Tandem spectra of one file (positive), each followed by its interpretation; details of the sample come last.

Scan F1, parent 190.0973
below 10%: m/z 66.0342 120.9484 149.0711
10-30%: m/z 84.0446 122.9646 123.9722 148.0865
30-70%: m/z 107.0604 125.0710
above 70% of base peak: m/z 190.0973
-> Likely formula C10H11N3O ([M+H]+, ion C10H12N3O+). RT = 6.7 min.
Possible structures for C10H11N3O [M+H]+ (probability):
Cc1cc(C)n2c(=O)cc(C)nc2n1 (in silico) (20%)
other (80%)
Assigned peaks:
66.0342 C4H4N+ loss of C6H8N2O
84.0446 C4H6NO+ loss of C6H6N2
107.0604 C6H7N2+ loss of C4H5NO
125.0710 C6H9N2O+ loss of C4H3N
148.0865 C8H10N3+ loss of C2H2O
149.0711 C8H9N2O+ loss of C2H3N
190.0973 precursor

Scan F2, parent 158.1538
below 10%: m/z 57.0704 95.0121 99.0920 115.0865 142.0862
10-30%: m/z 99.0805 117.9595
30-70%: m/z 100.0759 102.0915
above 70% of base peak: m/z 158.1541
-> Likely formula C9H19NO ([M+H]+, ion C9H20NO+). RT = 6.7 min.
Possible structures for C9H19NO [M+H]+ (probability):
N,N-dibutylformamide, CCCCN(C=O)CCCC (8%)
N-heptylacetamide, CCCCCCCNC(C)=O (5%)
3-methyl-N-propylpentanamide, CCCNC(=O)CC(C)CC (5%)
other (82%)
Assigned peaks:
57.0704 C4H9+ loss of C5H11NO
99.0805 C6H11O+ loss of C3H9N
100.0759 C5H10NO+ loss of C4H10
102.0915 C5H12NO+ loss of C4H8
158.1541 precursor

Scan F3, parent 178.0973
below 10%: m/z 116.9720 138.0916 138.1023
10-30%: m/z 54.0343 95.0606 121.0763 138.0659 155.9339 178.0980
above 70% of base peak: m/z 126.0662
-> Composition C9H12N3O+; not identified further. RT = 6.8 min.
Assigned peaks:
54.0343 C3H4N+ loss of C6H8N2O
95.0606 C5H7N2+ loss of C4H5NO
121.0763 C7H9N2+ loss of C2H3NO
126.0662 C5H8N3O+ loss of C4H4
138.0659 C6H8N3O+ loss of C3H4
138.0916 C8H12NO+ loss of CN2
178.0980 precursor

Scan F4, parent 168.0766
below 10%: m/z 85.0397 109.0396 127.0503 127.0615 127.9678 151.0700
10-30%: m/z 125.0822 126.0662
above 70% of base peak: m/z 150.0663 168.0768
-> Likely formula C7H9N3O2 ([M+H]+, ion C7H10N3O2+). RT = 6.9 min.
Possible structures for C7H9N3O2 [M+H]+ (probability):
N-(6-methoxypyrimidin-4-yl)acetamide, COc1cc(NC(C)=O)ncn1 (6%)
CC(=O)c1c(N)nc(C)[nH]c1=O (in silico) (4%)
N-(2-methyl-6-oxo-1H-pyrimidin-4-yl)acetamide, CC(=O)Nc1cc(=O)[nH]c(C)n1 (in silico) (3%)
other (87%)
Assigned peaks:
126.0662 C5H8N3O+ loss of C2H2O
150.0663 C7H8N3O+ loss of H2O
168.0768 precursor

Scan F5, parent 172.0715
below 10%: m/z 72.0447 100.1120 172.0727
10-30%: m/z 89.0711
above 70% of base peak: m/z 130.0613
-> Likely formula C6H9N3O3 ([M+H]+, ion C6H10N3O3+). RT = 6.9 min.
Possible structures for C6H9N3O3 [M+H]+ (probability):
1-[2-(nitromethylidene)imidazolidin-1-yl]ethanone, CC(=O)N1CCNC1=C[N+](=O)[O-] (11%)
other (89%)
Assigned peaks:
72.0447 C3H6NO+ loss of C3H4N2O2
89.0711 C3H9N2O+ loss of C3HNO2
130.0613 C4H8N3O2+ loss of C2H2O
172.0727 precursor

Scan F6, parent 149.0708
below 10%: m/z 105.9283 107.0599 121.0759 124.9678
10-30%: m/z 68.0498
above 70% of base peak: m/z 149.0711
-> Composition C8H9N2O+; not identified further. RT = 7.1 min.
Assigned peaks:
68.0498 C4H6N+ loss of C4H3NO
107.0599 C6H7N2+ loss of C2H2O
121.0759 C7H9N2+ loss of CO
149.0711 precursor

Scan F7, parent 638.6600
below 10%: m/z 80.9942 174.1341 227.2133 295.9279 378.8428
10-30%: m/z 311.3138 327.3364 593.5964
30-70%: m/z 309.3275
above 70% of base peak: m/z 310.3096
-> Not annotated. RT = 7.2 min

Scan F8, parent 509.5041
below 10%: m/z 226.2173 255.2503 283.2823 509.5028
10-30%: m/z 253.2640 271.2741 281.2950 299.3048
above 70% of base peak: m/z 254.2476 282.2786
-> Likely formula C32H64N2O2 ([M+H]+, ion C32H65N2O2+). Class: Fatty Acyls. RT = 7.3 min.
Possible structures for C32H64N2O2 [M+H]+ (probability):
N-[2-(tetradecanoylamino)ethyl]hexadecanamide, CCCCCCCCCCCCCCCC(=O)NCCNC(=O)CCCCCCCCCCCCC (50%)
other (50%)
Assigned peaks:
253.2640 C16H33N2+
254.2476 C16H32NO+
271.2741 C16H35N2O+
281.2950 C18H37N2+
282.2786 C18H36NO+
299.3048 C18H39N2O+
509.5028 precursor

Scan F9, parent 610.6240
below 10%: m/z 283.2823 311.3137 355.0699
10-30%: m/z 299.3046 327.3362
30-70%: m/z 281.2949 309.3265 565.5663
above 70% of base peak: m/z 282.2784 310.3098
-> Composition C38H80N3O2+; not identified further. This ion alone may not settle the call. RT = 7.3 min.
Assigned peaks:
281.2949 C18H37N2+
282.2784 C18H36NO+
299.3046 C18H39N2O+
309.3265 C20H41N2+
310.3098 C20H40NO+
327.3362 C20H43N2O+
565.5663 C36H73N2O2+ loss of C2H7N

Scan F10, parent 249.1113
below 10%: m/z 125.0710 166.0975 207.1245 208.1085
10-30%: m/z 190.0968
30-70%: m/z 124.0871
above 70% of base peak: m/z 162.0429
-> Unassigned. RT = 7.4 min

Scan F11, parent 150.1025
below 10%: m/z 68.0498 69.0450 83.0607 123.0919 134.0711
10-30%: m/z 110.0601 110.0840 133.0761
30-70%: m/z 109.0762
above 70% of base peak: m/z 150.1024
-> Composition C8H12N3+; not identified further. RT = 7.5 min.
Assigned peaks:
68.0498 C4H6N+ loss of C4H6N2
69.0450 C3H5N2+ loss of C5H7N
83.0607 C4H7N2+ loss of C4H5N
109.0762 C6H9N2+ loss of C2H3N
123.0919 C7H11N2+ loss of HCN
133.0761 C8H9N2+ loss of NH3
134.0711 C7H8N3+ loss of CH4
150.1024 precursor

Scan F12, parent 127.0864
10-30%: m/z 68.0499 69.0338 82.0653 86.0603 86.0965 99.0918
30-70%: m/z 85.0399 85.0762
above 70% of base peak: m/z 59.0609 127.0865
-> Composition C6H11N2O+; not identified further. RT = 7.5 min.
Assigned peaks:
59.0609 C2H7N2+ loss of C4H4O
68.0499 C4H6N+ loss of C2H5NO
69.0338 C4H5O+ loss of C2H6N2
82.0653 C5H8N+ loss of CH3NO
85.0399 C3H5N2O+ loss of C3H6
85.0762 C4H9N2+ loss of C2H2O
86.0603 C4H8NO+ loss of C2H3N
99.0918 C5H11N2+ loss of CO
127.0865 precursor

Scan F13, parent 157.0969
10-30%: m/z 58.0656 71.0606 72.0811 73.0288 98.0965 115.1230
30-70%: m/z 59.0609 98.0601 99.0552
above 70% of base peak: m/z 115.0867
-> Composition C7H13N2O2+; not identified further. RT = 7.5 min.
Assigned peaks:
58.0656 C3H8N+ loss of C4H5NO2
59.0609 C2H7N2+ loss of C5H6O2
71.0606 C3H7N2+ loss of C4H6O2
72.0811 C4H10N+ loss of C3H3NO2
73.0288 C3H5O2+ loss of C4H8N2
98.0601 C5H8NO+ loss of C2H5NO
98.0965 C6H12N+ loss of CHNO2
99.0552 C4H7N2O+ loss of C3H6O
115.0867 C5H11N2O+ loss of C2H2O

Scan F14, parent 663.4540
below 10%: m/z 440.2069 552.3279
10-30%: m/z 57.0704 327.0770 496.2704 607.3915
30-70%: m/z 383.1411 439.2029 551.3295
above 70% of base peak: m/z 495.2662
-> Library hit: Tris(2,4-di-tert-butylphenyl)phosphate; C42H63O4P; [M+H]+; c1(OP(=O)(Oc2ccc(C(C)(C)C)cc2C(C)(C)C)Oc2ccc(C(C)(C)C)cc2C(C)(C)C)ccc(C(C)(C)C)cc1C(C)(C)C. Class: Organic acids and derivatives / Organic phosphoric acids and derivatives. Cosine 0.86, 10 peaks. RT = 7.5 min.
Assigned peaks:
327.0770 C18H16O4P+
383.1411 C22H24O4P+
439.2029 C26H32O4P+
495.2662 C30H40O4P+ loss of C12H24
551.3295 C34H48O4P+ loss of C8H16
607.3915 C38H56O4P+ loss of C4H8

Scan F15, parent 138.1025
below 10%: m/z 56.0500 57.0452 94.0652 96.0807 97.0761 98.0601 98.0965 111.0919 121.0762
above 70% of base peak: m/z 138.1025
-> Composition C7H12N3+; not identified further. RT = 8.1 min.
Assigned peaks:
56.0500 C3H6N+ loss of C4H6N2
57.0452 C2H5N2+ loss of C5H7N
94.0652 C6H8N+ loss of CH4N2
96.0807 C6H10N+ loss of CH2N2
97.0761 C5H9N2+ loss of C2H3N
98.0965 C6H12N+ loss of CN2
111.0919 C6H11N2+ loss of HCN
121.0762 C7H9N2+ loss of NH3
138.1025 precursor

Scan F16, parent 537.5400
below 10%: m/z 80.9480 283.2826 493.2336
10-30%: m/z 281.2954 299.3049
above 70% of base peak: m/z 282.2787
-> No confident match or formula. RT = 8.2 min

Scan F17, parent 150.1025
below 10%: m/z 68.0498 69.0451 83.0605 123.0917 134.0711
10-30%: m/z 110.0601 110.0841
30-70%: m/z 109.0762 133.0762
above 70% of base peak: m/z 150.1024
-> Composition C8H12N3+; not identified further. RT = 8.2 min.
Assigned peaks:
68.0498 C4H6N+ loss of C4H6N2
69.0451 C3H5N2+ loss of C5H7N
83.0605 C4H7N2+ loss of C4H5N
109.0762 C6H9N2+ loss of C2H3N
123.0917 C7H11N2+ loss of HCN
133.0762 C8H9N2+ loss of NH3
134.0711 C7H8N3+ loss of CH4
150.1024 precursor

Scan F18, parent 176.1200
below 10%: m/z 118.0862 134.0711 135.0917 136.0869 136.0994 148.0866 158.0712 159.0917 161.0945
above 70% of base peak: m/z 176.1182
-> Composition C10H14N3+; not identified further. RT = 8.2 min.
Assigned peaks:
134.0711 C7H8N3+ loss of C3H6
135.0917 C8H11N2+ loss of C2H3N
136.0869 C7H10N3+ loss of C3H4
136.0994 C8H12N2+•
148.0866 C8H10N3+ loss of C2H4
159.0917 C10H11N2+ loss of NH3
161.0945 C9H11N3+•
176.1182 precursor

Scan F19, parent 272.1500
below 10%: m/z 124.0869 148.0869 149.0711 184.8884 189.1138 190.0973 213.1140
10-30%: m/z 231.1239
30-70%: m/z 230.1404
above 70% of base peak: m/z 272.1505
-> Composition C14H18N5O+; not identified further. This ion alone may not settle the call. RT = 8.2 min.
Assigned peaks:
124.0869 C6H10N3+ loss of C8H8N2O
148.0869 C8H10N3+ loss of C6H8N2O
149.0711 C8H9N2O+ loss of C6H9N3
189.1138 C10H13N4+ loss of C4H5NO
190.0973 C10H12N3O+ loss of C4H6N2
213.1140 C12H13N4+ loss of C2H5NO
230.1404 C12H16N5+ loss of C2H2O
231.1239 C12H15N4O+ loss of C2H3N
272.1505 precursor

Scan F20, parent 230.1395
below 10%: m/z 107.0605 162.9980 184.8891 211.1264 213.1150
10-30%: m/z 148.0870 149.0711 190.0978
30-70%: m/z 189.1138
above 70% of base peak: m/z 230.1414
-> Composition C12H16N5+; not identified further. RT = 8.2 min.
Assigned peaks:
107.0605 C6H7N2+ loss of C6H9N3
148.0870 C8H10N3+ loss of C4H6N2
189.1138 C10H13N4+ loss of C2H3N
230.1414 precursor

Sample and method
Source given for the study: environmental samples
Mass spectrometer: Q Exactive
Study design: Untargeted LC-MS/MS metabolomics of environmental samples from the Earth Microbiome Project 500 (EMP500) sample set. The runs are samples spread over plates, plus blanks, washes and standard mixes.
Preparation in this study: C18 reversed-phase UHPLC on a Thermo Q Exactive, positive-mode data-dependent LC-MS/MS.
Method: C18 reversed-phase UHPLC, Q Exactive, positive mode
Data set: EMP 500 Metabolomics
